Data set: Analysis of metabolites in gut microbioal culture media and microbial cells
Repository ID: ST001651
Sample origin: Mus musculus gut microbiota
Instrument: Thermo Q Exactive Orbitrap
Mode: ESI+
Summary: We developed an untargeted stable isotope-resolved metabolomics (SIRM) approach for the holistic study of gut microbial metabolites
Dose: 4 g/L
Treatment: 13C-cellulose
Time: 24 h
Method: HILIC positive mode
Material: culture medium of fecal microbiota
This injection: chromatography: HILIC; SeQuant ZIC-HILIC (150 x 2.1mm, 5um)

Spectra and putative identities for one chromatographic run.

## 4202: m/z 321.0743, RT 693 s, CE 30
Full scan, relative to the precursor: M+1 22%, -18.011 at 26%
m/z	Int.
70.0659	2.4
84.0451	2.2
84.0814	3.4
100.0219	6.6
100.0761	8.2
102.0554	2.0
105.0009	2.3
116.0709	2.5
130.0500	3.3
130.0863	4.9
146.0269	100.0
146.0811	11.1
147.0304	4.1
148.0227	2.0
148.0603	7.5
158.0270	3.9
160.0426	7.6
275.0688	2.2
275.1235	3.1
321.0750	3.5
Likely formula C11H16N2O7S ([M+H]+, ion C11H17N2O7S+). Likely class: Carboxylic acids and derivatives. Confidence 0.95.
Assigned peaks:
  321.0750 precursor
  160.0426 C6H10NO2S+
  148.0603 C5H10NO4+
  146.0811 C6H12NO3+
  146.0269 C5H8NO2S+
  130.0863 C6H12NO2+
  100.0761 C5H10NO+
  100.0219 C4H6NS+
Ranked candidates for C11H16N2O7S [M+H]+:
  CC1(C(=O)NC(CCC(=O)O)C(=O)O)NC(C(=O)O)CS1 (in silico), p=0.11
  O=C(O)CCC(NC(=O)C1CSCC(C(=O)O)N1)C(=O)O (in silico), p=0.06
  something else, p=0.83

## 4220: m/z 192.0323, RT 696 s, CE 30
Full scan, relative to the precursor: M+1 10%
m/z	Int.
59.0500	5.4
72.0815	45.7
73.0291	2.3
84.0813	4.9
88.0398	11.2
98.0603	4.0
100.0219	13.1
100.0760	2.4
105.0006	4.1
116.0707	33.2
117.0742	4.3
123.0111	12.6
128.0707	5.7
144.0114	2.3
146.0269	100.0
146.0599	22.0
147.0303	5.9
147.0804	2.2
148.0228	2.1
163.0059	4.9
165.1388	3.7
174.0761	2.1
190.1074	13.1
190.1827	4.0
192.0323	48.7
Likely formula C6H9NO4S ([M+H]+, ion C6H10NO4S+). Likely class: Carboxylic acids and derivatives. Confidence 0.94.
Assigned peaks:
  192.0323 precursor
  163.0059 C5H7O4S+ (CH3N lost)
  146.0269 C5H8NO2S+ (CH2O2 lost)
  128.0707 C6H10NO2+ (O2S lost)
  123.0111 C3H7O3S+ (C3H3NO lost)
  116.0707 C5H10NO2+ (CO2S lost)
  105.0006 C3H5O2S+ (C3H5NO2 lost)
  100.0219 C4H6NS+ (C2H4O4 lost)
  98.0603 C5H8NO+ (CH2O3S lost)
  88.0398 C3H6NO2+
  84.0813 C5H10N+
  72.0815 C4H10N+
  59.0500 C3H7O+
Ranked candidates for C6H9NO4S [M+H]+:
  thiomorpholine-3,5-dicarboxylic acid, O=C(O)C1CSCC(C(=O)O)N1, p=0.14
  2-methyl-1,3-thiazolidine-2,4-dicarboxylic acid, CC1(C(=O)O)NC(C(=O)O)CS1, p=0.09
  2-(carboxymethyl)-1,3-thiazolidine-4-carboxylic acid, O=C(O)CC1NC(C(=O)O)CS1, p=0.05
  something else, p=0.72

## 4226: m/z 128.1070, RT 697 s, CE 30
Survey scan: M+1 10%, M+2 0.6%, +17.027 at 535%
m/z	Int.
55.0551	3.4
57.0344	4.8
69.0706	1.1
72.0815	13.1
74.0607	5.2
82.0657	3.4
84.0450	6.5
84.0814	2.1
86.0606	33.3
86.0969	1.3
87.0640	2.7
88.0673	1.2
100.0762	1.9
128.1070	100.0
Ion formula C7H14NO+; adduct and structure open. Confidence 0.97.
Assigned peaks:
  128.1070 precursor
  100.0762 C5H10NO+ (C2H4 lost)
  86.0606 C4H8NO+ (C3H6 lost)
  84.0814 C5H10N+ (C2H4O lost)
  84.0450 C4H6NO+ (C3H8 lost)
  82.0657 C5H8N+ (C2H6O lost)
  74.0607 C3H8NO+ (C4H6 lost)
  72.0815 C4H10N+ (C3H4O lost)
  57.0344 C3H5O+ (C4H9N lost)
  55.0551 C4H7+ (C3H7NO lost)

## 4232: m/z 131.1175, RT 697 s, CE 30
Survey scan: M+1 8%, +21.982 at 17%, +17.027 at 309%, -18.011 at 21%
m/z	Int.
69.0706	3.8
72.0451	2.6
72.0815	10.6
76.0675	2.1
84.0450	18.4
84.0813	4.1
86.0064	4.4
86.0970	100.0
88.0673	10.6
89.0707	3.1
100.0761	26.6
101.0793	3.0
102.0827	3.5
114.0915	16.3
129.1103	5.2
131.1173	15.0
Ion formula C6H15N2O+; adduct and structure open. Confidence 0.98.
Assigned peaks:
  131.1173 precursor
  114.0915 C6H12NO+ (NH3 lost)
  100.0761 C5H10NO+ (CH5N lost)
  86.0970 C5H12N+ (CH3NO lost)
  84.0813 C5H10N+ (CH5NO lost)
  72.0815 C4H10N+ (C2H5NO lost)

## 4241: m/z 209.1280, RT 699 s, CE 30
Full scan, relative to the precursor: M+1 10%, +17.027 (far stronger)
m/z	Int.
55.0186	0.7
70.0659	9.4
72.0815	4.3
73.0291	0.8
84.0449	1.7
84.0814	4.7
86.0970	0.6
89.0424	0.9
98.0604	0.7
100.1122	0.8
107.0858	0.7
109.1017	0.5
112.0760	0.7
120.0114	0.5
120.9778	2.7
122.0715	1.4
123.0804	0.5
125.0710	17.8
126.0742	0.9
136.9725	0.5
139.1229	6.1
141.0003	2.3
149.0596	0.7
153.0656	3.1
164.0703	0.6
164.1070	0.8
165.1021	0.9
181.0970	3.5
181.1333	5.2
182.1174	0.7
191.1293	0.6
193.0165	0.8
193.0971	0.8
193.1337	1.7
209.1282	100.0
Ion formula C11H17N2O2+; adduct and structure open. Likely class: Carboxylic acids and derivatives. Confidence 0.99.
Assigned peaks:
  209.1282 precursor
  193.0971 C10H13N2O2+ (CH4 lost)
  181.1333 C10H17N2O+ (CO lost)
  181.0970 C9H13N2O2+ (C2H4 lost)
  165.1021 C9H13N2O+ (C2H4O lost)
  164.1070 C10H14NO+ (CH3NO lost)
  153.0656 C7H9N2O2+ (C4H8 lost)
  149.0596 C9H9O2+ (C2H8N2 lost)
  139.1229 C8H15N2+ (C3H2O2 lost)
  125.0710 C6H9N2O+ (C5H8O lost)
  112.0760 C6H10NO+ (C5H7NO lost)
  100.1122 C6H14N+
  98.0604 C5H8NO+
  84.0814 C5H10N+
  84.0449 C4H6NO+
  73.0291 C3H5O2+
  72.0815 C4H10N+
  70.0659 C4H8N+

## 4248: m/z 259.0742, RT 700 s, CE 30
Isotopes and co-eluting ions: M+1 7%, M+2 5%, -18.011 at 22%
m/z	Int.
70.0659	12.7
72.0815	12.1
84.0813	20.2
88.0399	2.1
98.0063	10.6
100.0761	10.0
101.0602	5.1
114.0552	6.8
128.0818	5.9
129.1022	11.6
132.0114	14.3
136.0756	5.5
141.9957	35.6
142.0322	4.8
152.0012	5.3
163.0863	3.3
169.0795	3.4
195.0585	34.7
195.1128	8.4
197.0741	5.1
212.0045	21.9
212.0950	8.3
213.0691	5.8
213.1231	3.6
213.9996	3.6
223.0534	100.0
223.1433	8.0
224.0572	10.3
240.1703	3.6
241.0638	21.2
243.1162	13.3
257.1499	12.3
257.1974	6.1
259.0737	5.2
Level 4: C10H14N2O4S | [M+H]+.
Assigned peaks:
  259.0737 precursor
  241.0638 C10H13N2O3S+ (H2O lost)
  223.0534 C10H11N2O2S+ (2 H2O lost)
  213.0691 C9H13N2O2S+ (CH2O2 lost)
  197.0741 C9H13N2OS+ (CH2O3 lost)
  195.1128 C10H15N2O2+ (O2S lost)
  195.0585 C9H11N2OS+ (CH2O2 + H2O lost)
  152.0012 C3H6NO4S+
  142.0322 C6H8NOS+
  141.9957 C5H4NO2S+
  136.0756 C8H10NO+
  132.0114 C4H6NO2S+
  129.1022 C6H13N2O+
  114.0552 C5H8NO2+
  101.0602 C5H9O2+
  100.0761 C5H10NO+
  98.0063 C4H4NS+
  84.0813 C5H10N+
  72.0815 C4H10N+
  70.0659 C4H8N+

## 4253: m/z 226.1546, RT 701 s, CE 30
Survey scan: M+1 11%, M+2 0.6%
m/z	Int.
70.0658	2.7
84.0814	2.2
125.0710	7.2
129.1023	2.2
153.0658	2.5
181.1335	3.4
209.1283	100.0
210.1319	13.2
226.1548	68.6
Likely formula C11H19N3O2 ([M+H]+, ion C11H20N3O2+). Likely class: Carboxylic acids and derivatives. Confidence 0.98.
Assigned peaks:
  226.1548 precursor
  209.1283 C11H17N2O2+ (NH3 lost)
  125.0710 C6H9N2O+
Ranked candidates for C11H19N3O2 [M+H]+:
  NCCCCC1NC(=O)C2CCCN2C1=O, p=0.40
  something else, p=0.60

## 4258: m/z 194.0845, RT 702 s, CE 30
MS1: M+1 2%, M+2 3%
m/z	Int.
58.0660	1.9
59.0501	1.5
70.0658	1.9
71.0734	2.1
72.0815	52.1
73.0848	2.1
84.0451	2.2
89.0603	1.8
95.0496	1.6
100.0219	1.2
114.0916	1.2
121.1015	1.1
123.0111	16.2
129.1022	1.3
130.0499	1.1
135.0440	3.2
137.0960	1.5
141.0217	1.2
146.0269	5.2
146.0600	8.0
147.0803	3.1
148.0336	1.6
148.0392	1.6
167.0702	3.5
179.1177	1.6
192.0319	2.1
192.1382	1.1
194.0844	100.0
Ion formula C7H16NO3S+; adduct and structure open. Likely class: Organic sulfonic acids and derivatives. Confidence 0.95.
Assigned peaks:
  194.0844 precursor
  146.0269 C5H8NO2S+ (C2H8O lost)
  123.0111 C3H7O3S+ (C4H9N lost)
  84.0451 C4H6NO+
  72.0815 C4H10N+
Ranked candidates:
  C=C[N+](C)(C)CCCS(=O)(=O)O as [M]+ (in silico), p=0.15
  3-[2-hydroxypropyl(methyl)amino]propane-1-sulfonic acid, CC(O)CN(C)CCCS(=O)(=O)O as [M+H-H2O]+, p=0.08
  C[N+](C)(CCO)CCCS(=O)(=O)[O-] as [M+H-H2O]+, p=0.06
  something else, p=0.71

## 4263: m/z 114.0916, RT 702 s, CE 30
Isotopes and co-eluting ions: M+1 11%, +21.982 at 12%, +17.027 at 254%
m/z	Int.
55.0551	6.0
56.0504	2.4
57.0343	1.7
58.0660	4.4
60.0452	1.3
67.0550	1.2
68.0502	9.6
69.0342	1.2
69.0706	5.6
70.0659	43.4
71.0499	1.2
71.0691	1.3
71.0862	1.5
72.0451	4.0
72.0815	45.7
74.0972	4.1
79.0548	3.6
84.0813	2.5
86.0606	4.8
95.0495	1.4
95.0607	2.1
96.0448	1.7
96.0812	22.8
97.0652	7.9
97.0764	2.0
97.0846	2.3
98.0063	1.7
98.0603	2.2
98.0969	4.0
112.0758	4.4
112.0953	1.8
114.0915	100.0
Ion formula C6H12NO+; adduct and structure open. Confidence 1.00.
Assigned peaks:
  114.0915 precursor
  98.0603 C5H8NO+ (CH4 lost)
  97.0652 C6H9O+ (NH3 lost)
  96.0812 C6H10N+ (H2O lost)
  86.0606 C4H8NO+ (C2H4 lost)
  84.0813 C5H10N+ (CH2O lost)
  79.0548 C6H7+ (H2O + NH3 lost)
  72.0815 C4H10N+ (C2H2O lost)
  72.0451 C3H6NO+ (C3H6 lost)
  70.0659 C4H8N+ (C2H4O lost)
  69.0706 C5H9+ (CH3NO lost)
  68.0502 C4H6N+ (C2H6O lost)
  58.0660 C3H8N+ (C3H4O lost)
  56.0504 C3H6N+ (C3H6O lost)
  55.0551 C4H7+ (C2H5NO lost)

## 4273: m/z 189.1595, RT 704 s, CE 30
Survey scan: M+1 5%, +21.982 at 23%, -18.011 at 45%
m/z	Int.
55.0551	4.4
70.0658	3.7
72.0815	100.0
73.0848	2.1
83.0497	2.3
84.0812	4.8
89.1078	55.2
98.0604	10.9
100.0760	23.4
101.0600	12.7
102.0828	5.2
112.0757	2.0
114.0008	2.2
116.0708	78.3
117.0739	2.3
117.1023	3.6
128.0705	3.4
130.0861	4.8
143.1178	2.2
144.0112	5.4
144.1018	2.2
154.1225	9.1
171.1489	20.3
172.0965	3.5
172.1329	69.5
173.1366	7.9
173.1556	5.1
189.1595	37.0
Ion formula C9H21N2O2+; adduct and structure open. Confidence 1.00.
Assigned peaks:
  189.1595 precursor
  172.1329 C9H18NO2+ (NH3 lost)
  171.1489 C9H19N2O+ (H2O lost)
  154.1225 C9H16NO+ (H2O + NH3 lost)
  130.0861 C6H12NO2+ (C3H9N lost)
  116.0708 C5H10NO2+ (C4H11N lost)
  101.0600 C5H9O2+ (C4H12N2 lost)
  100.0760 C5H10NO+ (C4H11NO lost)
  98.0604 C5H8NO+ (C4H13NO lost)
  89.1078 C4H13N2+
  84.0812 C5H10N+
  72.0815 C4H10N+
  55.0551 C4H7+

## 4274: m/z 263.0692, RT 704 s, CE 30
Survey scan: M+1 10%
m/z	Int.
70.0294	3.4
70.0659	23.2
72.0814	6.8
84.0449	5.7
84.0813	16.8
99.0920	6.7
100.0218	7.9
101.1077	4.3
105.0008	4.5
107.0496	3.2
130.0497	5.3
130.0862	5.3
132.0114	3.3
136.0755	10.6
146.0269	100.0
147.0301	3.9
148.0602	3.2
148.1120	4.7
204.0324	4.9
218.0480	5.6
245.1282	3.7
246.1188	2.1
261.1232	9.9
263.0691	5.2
Likely formula C9H14N2O5S ([M+H]+, ion C9H15N2O5S+). Confidence 0.82.
Assigned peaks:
  263.0691 precursor
  218.0480 C8H12NO4S+ (CH3NO lost)
  204.0324 C7H10NO4S+ (C2H5NO lost)
  146.0269 C5H8NO2S+
  136.0755 C8H10NO+
  130.0862 C6H12NO2+
  130.0497 C5H8NO3+
  105.0008 C3H5O2S+
  101.1077 C5H13N2+
  100.0218 C4H6NS+
  99.0920 C5H11N2+
  84.0813 C5H10N+
  84.0449 C4H6NO+
  72.0814 C4H10N+
  70.0659 C4H8N+

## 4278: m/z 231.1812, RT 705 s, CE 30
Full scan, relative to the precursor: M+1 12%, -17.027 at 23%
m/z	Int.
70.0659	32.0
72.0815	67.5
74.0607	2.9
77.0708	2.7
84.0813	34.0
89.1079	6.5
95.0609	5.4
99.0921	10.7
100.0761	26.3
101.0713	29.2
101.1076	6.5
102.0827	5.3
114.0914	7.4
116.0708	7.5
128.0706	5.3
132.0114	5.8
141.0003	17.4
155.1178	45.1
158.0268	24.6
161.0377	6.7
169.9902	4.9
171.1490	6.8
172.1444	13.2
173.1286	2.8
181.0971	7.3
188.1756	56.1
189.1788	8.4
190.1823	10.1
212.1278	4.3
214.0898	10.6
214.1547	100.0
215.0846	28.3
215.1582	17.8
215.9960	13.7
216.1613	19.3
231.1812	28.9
Likely formula C10H22N4O2 ([M+H]+, ion C10H23N4O2+). Likely class: Carboximidic acids and derivatives. Confidence 0.97.
Assigned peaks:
  231.1812 precursor
  214.1547 C10H20N3O2+ (NH3 lost)
  188.1756 C9H22N3O+ (HNCO lost)
  172.1444 C8H18N3O+ (C2H5NO lost)
  171.1490 C9H19N2O+ (CH4N2O lost)
  155.1178 C8H15N2O+ (C2H8N2O lost)
  128.0706 C6H10NO2+
  116.0708 C5H10NO2+
  114.0914 C6H12NO+
  101.1076 C5H13N2+
  101.0713 C4H9N2O+
  100.0761 C5H10NO+
  99.0921 C5H11N2+
  95.0609 C5H7N2+
  89.1079 C4H13N2+
  84.0813 C5H10N+
  72.0815 C4H10N+
  70.0659 C4H8N+

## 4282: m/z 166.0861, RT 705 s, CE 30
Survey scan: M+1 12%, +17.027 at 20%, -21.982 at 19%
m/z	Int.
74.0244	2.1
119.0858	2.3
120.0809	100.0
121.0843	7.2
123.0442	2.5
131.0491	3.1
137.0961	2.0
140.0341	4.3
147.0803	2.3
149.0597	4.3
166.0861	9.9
Level 2: Phenylalanine | C9H11NO2 | [M+H]+ | OC(=O)C(N)Cc1ccccc1. Compound class: Carboxylic acids and derivatives.
Assigned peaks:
  166.0861 precursor
  149.0597 C9H9O2+ (NH3 lost)
  131.0491 C9H7O+ (H2O + NH3 lost)
  120.0809 C8H10N+ (CH2O2 lost)

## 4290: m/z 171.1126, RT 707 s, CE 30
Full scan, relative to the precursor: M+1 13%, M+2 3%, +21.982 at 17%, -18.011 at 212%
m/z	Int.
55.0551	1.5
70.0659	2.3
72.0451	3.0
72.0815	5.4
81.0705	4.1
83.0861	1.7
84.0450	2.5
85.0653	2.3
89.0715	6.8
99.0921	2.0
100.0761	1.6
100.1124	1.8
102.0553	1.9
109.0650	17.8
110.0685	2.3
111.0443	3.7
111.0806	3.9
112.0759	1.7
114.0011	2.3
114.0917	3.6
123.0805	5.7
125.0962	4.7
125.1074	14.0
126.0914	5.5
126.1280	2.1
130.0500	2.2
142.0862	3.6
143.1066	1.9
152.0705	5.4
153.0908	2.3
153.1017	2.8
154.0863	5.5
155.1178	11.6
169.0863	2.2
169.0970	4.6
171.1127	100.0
Ion formula C8H15N2O2+; adduct and structure open. Confidence 0.99.
Assigned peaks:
  171.1127 precursor
  154.0863 C8H12NO2+ (NH3 lost)
  153.1017 C8H13N2O+ (H2O lost)
  142.0862 C7H12NO2+ (CH3N lost)
  126.0914 C7H12NO+ (CH3NO lost)
  125.1074 C7H13N2+ (CH2O2 lost)
  114.0917 C6H12NO+ (C2H3NO lost)
  112.0759 C6H10NO+ (C2H5NO lost)
  111.0806 C7H11O+ (CH4N2O lost)
  111.0443 C6H7O2+ (C2H8N2 lost)
  109.0650 C7H9O+ (CH6N2O lost)
  102.0553 C4H8NO2+ (C4H7N lost)
  100.1124 C6H14N+ (C2HNO2 lost)
  100.0761 C5H10NO+ (C3H5NO lost)
  99.0921 C5H11N2+ (C3H4O2 lost)
  89.0715 C3H9N2O+ (C5H6O lost)
  85.0653 C5H9O+ (C3H6N2O lost)
  84.0450 C4H6NO+ (C4H9NO lost)
  83.0861 C6H11+ (C2H4N2O2 lost)
  81.0705 C6H9+ (C2H6N2O2 lost)
  72.0815 C4H10N+ (C4H5NO2 lost)
  72.0451 C3H6NO+ (C5H9NO lost)
  70.0659 C4H8N+
  55.0551 C4H7+

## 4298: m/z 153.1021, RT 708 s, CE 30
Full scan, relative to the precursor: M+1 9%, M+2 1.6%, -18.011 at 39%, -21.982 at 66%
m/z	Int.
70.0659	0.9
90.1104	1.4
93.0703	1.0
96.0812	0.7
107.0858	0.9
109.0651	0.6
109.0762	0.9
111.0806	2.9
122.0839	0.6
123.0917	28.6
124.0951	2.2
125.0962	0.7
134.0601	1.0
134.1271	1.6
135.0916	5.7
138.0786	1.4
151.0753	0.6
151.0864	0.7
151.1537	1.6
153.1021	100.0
Ion formula C8H13N2O+; adduct and structure open. Confidence 1.00.
Assigned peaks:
  153.1021 precursor
  135.0916 C8H11N2+ (H2O lost)
  123.0917 C7H11N2+ (CH2O lost)
  111.0806 C7H11O+ (CH2N2 lost)

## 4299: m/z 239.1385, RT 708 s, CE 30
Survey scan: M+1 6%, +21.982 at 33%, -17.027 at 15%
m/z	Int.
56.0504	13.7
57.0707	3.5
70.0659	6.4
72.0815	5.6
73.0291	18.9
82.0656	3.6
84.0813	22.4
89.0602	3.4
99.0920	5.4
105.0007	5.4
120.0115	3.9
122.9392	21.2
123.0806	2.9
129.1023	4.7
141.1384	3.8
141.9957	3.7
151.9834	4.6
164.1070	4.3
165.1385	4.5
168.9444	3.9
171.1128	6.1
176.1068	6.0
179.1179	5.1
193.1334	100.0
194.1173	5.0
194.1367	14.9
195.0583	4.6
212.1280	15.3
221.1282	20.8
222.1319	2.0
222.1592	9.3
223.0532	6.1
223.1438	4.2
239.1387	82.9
Ion formula C12H19N2O3+; adduct and structure open. Confidence 0.98.
Assigned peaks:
  239.1387 precursor
  221.1282 C12H17N2O2+ (H2O lost)
  212.1280 C11H18NO3+ (HCN lost)
  194.1173 C11H16NO2+ (CH3NO lost)
  193.1334 C11H17N2O+ (CH2O2 lost)
  179.1179 C10H15N2O+ (C2H4O2 lost)
  176.1068 C11H14NO+ (CH5NO2 lost)
  171.1128 C8H15N2O2+ (C4H4O lost)
  165.1385 C10H17N2+ (C2H2O3 lost)
  164.1070 C10H14NO+ (C2H5NO2 lost)
  129.1023 C6H13N2O+
  99.0920 C5H11N2+
  84.0813 C5H10N+
  73.0291 C3H5O2+
  72.0815 C4H10N+
  70.0659 C4H8N+
  56.0504 C3H6N+

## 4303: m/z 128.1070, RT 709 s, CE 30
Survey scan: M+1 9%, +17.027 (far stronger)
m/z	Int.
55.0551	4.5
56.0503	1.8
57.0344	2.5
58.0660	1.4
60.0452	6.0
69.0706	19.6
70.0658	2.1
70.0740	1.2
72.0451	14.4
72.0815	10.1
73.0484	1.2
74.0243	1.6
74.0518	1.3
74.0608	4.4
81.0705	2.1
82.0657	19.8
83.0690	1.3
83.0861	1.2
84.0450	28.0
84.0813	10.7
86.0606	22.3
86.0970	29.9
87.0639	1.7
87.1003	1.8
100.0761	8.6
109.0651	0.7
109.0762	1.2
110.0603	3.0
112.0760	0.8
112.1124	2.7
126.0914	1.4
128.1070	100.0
Ion formula C7H14NO+; adduct and structure open. Confidence 0.98.
Assigned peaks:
  128.1070 precursor
  100.0761 C5H10NO+ (C2H4 lost)
  86.0970 C5H12N+ (C2H2O lost)
  86.0606 C4H8NO+ (C3H6 lost)
  84.0813 C5H10N+ (C2H4O lost)
  84.0450 C4H6NO+ (C3H8 lost)
  83.0861 C6H11+ (CH3NO lost)
  82.0657 C5H8N+ (C2H6O lost)
  81.0705 C6H9+ (CH5NO lost)
  74.0608 C3H8NO+ (C4H6 lost)
  72.0815 C4H10N+ (C3H4O lost)
  72.0451 C3H6NO+ (C4H8 lost)
  70.0658 C4H8N+ (C3H6O lost)
  69.0706 C5H9+ (C2H5NO lost)
  60.0452 C2H6NO+ (C5H8 lost)
  58.0660 C3H8N+ (C4H6O lost)
  57.0344 C3H5O+ (C4H9N lost)
  56.0503 C3H6N+ (C4H8O lost)
  55.0551 C4H7+ (C3H7NO lost)

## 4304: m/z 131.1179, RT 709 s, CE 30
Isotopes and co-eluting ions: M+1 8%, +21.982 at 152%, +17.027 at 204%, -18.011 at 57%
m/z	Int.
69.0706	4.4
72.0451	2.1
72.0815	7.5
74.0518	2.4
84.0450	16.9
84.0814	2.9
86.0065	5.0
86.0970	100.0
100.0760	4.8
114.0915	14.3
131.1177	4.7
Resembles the [M+H]+ spectrum of C3 1 N-Acyl Cadaverine (C=CC(=O)NCCCCCN, m/z 157.1335); the precursor differs by -C2H2. 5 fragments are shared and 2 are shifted. Likely C6H14N2O, observed as [M+H]+. Treat the relationship as a lead only.
Assigned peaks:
  131.1177 precursor
  114.0915 C6H12NO+ (NH3 lost)
  86.0970 C5H12N+ (CH3NO lost)
  84.0814 C5H10N+ (CH5NO lost)
  72.0815 C4H10N+ (C2H5NO lost)
  72.0451 C3H6NO+ (C3H9N lost)
  69.0706 C5H9+ (CH6N2O lost)
